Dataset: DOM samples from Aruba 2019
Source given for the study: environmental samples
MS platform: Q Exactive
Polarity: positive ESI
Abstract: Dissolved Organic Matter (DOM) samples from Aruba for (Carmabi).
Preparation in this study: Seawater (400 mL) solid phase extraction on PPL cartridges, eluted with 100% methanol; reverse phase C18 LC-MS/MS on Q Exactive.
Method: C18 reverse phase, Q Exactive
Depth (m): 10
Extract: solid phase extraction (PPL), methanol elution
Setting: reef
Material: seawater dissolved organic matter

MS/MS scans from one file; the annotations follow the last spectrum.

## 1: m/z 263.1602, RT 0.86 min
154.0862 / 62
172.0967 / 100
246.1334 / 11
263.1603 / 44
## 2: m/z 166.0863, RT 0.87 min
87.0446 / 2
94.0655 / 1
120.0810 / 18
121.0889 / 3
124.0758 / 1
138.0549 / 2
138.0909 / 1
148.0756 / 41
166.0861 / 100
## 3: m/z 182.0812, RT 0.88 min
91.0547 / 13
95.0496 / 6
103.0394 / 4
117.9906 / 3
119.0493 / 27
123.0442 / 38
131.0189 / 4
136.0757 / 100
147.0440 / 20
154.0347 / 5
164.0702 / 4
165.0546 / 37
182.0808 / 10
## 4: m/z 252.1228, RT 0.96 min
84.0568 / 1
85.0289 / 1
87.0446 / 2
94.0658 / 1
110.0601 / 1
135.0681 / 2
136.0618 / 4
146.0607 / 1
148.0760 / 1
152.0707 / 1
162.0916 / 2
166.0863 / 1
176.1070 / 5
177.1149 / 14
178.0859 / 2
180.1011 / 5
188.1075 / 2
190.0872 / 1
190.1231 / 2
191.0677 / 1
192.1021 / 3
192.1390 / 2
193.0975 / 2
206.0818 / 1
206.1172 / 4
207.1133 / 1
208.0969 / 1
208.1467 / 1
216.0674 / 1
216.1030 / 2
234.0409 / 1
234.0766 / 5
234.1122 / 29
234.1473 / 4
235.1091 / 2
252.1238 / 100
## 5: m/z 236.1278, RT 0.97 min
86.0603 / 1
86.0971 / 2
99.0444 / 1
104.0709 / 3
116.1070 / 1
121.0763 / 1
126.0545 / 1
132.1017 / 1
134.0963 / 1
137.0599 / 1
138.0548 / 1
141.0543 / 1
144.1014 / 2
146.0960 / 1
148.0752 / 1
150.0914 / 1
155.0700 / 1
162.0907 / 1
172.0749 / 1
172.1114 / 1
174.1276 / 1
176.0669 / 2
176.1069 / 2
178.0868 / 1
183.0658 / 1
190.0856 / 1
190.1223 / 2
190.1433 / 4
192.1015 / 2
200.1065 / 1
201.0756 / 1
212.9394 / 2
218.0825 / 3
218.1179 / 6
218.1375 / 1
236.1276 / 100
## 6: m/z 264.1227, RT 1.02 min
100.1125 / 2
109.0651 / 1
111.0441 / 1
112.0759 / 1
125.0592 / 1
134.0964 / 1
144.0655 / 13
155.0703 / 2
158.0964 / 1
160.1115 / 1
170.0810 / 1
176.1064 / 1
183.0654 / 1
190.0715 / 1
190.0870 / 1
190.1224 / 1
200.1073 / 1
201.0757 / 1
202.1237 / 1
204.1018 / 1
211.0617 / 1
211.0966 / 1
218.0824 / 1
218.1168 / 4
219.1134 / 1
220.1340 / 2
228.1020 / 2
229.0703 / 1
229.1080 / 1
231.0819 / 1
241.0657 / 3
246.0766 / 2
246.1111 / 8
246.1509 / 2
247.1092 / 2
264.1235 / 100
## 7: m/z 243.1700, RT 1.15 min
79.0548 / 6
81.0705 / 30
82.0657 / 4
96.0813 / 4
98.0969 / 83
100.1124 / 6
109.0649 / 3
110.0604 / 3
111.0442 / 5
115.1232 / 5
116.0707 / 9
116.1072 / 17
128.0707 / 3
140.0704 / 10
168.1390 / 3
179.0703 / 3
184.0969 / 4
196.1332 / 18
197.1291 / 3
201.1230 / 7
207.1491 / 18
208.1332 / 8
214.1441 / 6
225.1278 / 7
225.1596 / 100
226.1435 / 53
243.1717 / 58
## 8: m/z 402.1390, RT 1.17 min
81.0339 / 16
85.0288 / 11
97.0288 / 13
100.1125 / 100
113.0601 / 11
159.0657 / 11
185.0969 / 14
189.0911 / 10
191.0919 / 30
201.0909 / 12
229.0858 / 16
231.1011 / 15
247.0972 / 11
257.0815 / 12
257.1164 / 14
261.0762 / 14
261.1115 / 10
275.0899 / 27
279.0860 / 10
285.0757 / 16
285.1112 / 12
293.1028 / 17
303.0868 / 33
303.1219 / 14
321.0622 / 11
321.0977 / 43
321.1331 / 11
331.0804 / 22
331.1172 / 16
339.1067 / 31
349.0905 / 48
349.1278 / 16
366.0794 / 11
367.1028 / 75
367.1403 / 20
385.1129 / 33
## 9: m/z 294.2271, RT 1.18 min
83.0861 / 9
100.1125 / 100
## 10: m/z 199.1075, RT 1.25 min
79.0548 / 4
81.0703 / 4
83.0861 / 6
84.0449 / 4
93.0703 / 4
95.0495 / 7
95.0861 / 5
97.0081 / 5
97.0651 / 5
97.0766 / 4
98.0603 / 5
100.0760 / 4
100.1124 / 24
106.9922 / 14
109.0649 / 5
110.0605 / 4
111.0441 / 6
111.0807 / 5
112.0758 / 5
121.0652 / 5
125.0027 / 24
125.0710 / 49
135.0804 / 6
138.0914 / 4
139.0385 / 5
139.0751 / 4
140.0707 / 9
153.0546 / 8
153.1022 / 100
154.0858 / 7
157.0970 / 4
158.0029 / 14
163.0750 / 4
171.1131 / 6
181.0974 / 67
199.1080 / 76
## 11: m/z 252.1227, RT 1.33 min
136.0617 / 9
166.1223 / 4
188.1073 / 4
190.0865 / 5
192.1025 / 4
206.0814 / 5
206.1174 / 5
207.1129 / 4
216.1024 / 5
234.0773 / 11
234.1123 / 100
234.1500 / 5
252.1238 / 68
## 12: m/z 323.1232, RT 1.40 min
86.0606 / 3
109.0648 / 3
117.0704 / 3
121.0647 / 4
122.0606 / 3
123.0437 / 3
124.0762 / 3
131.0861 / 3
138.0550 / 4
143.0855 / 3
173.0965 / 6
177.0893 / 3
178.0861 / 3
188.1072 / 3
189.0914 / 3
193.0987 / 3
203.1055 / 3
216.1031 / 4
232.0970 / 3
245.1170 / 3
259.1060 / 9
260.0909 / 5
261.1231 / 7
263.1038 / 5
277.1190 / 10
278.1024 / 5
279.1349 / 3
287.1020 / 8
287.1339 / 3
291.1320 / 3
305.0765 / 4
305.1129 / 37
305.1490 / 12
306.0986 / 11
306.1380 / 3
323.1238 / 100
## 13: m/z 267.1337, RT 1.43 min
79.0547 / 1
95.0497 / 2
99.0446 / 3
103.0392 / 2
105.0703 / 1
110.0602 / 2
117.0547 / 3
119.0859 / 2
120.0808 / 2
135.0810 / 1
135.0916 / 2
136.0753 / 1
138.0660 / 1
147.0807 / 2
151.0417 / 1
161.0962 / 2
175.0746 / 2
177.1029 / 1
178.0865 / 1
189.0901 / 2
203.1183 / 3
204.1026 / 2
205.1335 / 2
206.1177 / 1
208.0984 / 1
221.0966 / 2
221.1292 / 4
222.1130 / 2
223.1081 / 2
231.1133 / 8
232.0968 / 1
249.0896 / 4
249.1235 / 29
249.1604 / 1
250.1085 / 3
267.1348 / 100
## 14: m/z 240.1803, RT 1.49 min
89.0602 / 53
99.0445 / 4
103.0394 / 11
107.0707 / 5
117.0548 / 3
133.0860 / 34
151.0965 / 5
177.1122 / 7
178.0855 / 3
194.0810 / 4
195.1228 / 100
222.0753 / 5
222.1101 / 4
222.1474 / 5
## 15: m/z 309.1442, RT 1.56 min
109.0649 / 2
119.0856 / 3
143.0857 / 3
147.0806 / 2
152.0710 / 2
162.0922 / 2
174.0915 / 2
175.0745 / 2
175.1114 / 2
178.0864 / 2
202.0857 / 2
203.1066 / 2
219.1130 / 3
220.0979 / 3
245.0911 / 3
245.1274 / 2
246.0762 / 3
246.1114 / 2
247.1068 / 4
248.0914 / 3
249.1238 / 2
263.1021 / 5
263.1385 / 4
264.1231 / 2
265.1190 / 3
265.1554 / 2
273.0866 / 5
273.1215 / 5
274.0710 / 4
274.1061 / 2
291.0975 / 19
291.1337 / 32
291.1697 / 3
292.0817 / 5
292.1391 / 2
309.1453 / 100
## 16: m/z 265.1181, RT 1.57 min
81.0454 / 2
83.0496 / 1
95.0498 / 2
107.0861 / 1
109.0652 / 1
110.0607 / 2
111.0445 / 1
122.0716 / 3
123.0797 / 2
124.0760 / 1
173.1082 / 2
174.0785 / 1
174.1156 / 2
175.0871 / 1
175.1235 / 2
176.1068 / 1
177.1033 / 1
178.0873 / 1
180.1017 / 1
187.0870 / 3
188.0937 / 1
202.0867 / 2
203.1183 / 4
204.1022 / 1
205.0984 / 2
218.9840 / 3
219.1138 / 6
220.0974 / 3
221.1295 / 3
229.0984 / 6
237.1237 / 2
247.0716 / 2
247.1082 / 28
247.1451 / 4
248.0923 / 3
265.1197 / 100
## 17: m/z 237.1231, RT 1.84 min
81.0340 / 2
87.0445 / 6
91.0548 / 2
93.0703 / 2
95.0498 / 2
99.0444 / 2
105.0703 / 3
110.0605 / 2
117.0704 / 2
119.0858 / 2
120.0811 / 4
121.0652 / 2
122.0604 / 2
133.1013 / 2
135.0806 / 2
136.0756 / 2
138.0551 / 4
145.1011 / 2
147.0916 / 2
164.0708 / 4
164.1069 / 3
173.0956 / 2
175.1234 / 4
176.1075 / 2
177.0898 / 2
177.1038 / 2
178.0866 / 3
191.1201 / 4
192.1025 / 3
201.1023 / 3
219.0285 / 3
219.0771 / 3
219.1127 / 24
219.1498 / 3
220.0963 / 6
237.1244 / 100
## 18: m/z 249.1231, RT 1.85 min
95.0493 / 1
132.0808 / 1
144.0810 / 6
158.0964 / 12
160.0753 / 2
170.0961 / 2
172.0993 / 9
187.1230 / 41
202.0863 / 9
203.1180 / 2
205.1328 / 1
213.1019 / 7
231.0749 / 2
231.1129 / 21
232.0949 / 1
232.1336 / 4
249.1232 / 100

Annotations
1 (263.1602): Likely formula C11H22N2O5 ([M+H]+, ion C11H23N2O5+).
2 (166.0863): Likely formula C9H11NO2 ([M+H]+, ion C9H12NO2+).
3 (182.0812): Neutral losses: H3N (ammonia) to 165.0546, CH2O2 (formic acid (or H2O + CO)) to 136.0757. Diagnostic: 136.0757 tyrosine immonium. C9H11NO3, seen as [M+H]+. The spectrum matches Tyrosine, NC(Cc1ccc(O)cc1)C(=O)O (MSI level 2).
4 (252.1228): Fragments: 234.1122 C13H16NO3+, 206.1172 C12H16NO2+, 192.1021 C11H14NO2+, 176.1070 C11H14NO+. Composition C13H18NO4+; not identified further.
5 (236.1278): Composition C13H18NO3+; not identified further.
Ranked candidates for C13H17NO3 [M+H]+: Virosine B, O=C1C=C2CC3C(O)CC2(O1)C1CCCCN31 14%; O=C1C=C2CC(O)C3CC2(O1)C1CCCCN31 8%; Pentylone, CCCC(NC)C(=O)c1ccc2c(c1)OCO2 7%; something else 71%
6 (264.1227): Composition C14H18NO4+; not identified further.
7 (243.1700): Composition C12H23N2O3+; not identified further.
8 (402.1390): Peaks explained: 385.1129 C17H21O10+, 367.1028 C17H19O9+, 321.0977 C16H17O7+, 303.0868 C16H15O6+. Composition C17H24NO10+; not identified further.
9 (294.2271): Fragment formulas: 100.1125 C6H14N+, 83.0861 C6H11+. Likely formula C14H31NO5 ([M+H]+, ion C14H32NO5+).
Ranked candidates for C14H31NO5 [M+H]+: NCCCCCCOCCOCCOCCOCCO (in silico) 14%; something else 86%
10 (199.1075): Fragments: 181.0974 C9H13N2O2+, 153.1022 C8H13N2O+, 153.0546 C8H9O3+, 140.0707 C7H10NO2+, 125.0710 C6H9N2O+, 100.1124 C6H14N+. Composition C9H15N2O3+; not identified further.
11 (252.1227): Likely formula C13H17NO4 ([M+H]+, ion C13H18NO4+).
12 (323.1232): Composition C15H19N2O6+; not identified further.
13 (267.1337): Assigned ions: 249.1235 C13H17N2O3+, 231.1133 C13H15N2O2+. Likely formula C13H18N2O4 ([M+H]+, ion C13H19N2O4+).
14 (240.1803): Likely formula C10H22O5 ([M+NH4]+, ion C10H26NO5+).
Ranked candidates for C10H22O5 [M+NH4]+: 3,6,9,12-Tetraoxatetradecan-1-ol, CCOCCOCCOCCOCCO 43%; something else 57%
15 (309.1442): Composition C15H21N2O5+; not identified further.
16 (265.1181): Peaks explained: 248.0923 C13H14NO4+, 247.1082 C13H15N2O3+, 229.0984 C13H13N2O2+, 219.1138 C12H15N2O2+, 203.1183 C12H15N2O+, 187.0870 C11H11N2O+. Best ion formula, uncertain: C13H17N2O4+.
17 (237.1231): Peaks explained: 220.0963 C12H14NO3+, 219.1127 C12H15N2O2+, 138.0551 C7H8NO2+, 87.0445 C4H7O2+. Composition C12H17N2O3+; not identified further.
18 (249.1231): Composition C13H17N2O3+; not identified further.
